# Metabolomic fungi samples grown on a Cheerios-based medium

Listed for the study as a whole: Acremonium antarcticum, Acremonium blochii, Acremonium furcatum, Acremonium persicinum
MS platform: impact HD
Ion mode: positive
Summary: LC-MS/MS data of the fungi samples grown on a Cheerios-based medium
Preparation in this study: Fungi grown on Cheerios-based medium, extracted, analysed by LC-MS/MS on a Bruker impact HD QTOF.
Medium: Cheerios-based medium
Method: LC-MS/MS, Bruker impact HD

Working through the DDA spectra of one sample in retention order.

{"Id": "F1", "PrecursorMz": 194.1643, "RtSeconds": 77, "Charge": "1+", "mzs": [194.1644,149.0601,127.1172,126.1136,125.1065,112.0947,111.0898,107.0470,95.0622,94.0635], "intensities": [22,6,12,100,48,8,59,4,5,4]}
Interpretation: The ion is C11H20N3+. Estimated probability 0.99.
Peak formulas, by exact mass: m/z 194.1644 C11H20N3+ precursor; m/z 125.1065 C7H13N2+ (loss of C4H7N); m/z 111.0898 C6H11N2+ (loss of C5H9N); m/z 94.0635 C6H8N+ (loss of C5H12N2)

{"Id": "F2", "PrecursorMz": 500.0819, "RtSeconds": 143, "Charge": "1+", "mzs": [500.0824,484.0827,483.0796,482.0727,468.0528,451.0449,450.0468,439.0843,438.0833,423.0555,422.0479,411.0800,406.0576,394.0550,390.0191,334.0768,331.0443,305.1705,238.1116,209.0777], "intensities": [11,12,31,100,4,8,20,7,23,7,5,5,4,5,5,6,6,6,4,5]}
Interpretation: Level 4: C21H14F3N7O3P+.
Peak formulas, by exact mass: m/z 500.0824 C21H14F3N7O3P+ precursor; m/z 451.0449 C20H10F2N6O3P+ (loss of CH4FN)

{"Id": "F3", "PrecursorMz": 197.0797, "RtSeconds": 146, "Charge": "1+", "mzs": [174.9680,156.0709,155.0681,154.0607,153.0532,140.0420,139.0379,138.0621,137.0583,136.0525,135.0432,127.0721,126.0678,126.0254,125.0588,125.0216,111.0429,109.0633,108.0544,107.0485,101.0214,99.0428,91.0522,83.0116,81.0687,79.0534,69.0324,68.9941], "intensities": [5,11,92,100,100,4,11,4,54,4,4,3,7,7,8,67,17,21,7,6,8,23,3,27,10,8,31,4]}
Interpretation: Likely formula C10H12O4 ([M+H]+, ion C10H13O4+). Likely class: Pyrans. Estimated probability 0.99.
Ranked candidates for C10H12O4 [M+H]+: 12% CC(=O)C(C)c1cc(O)c(C)c(=O)o1 (in silico); 88% something else
Peak formulas, by exact mass: m/z 155.0681 C8H11O3+ (loss of C2H2O); m/z 154.0607 C8H10O3+•; m/z 153.0532 C8H9O3+ (loss of C2H4O); m/z 139.0379 C7H7O3+ (loss of C3H6O); m/z 137.0583 C8H9O2+ (loss of C2H4O2); m/z 135.0432 C8H7O2+ (loss of C2H6O2); m/z 125.0588 C7H9O2+ (loss of C3H4O2); m/z 125.0216 C6H5O3+ (loss of C4H8O); m/z 111.0429 C6H7O2+ (loss of C4H6O2); m/z 109.0633 C7H9O+ (loss of C3H4O3); m/z 107.0485 C7H7O+ (loss of C3H6O3); m/z 99.0428 C5H7O2+ (loss of C5H6O2); m/z 83.0116 C4H3O2+ (loss of C6H10O2); m/z 81.0687 C6H9+ (loss of C4H4O4); m/z 79.0534 C6H7+ (loss of C4H6O4); m/z 69.0324 C4H5O+ (loss of C6H8O3)
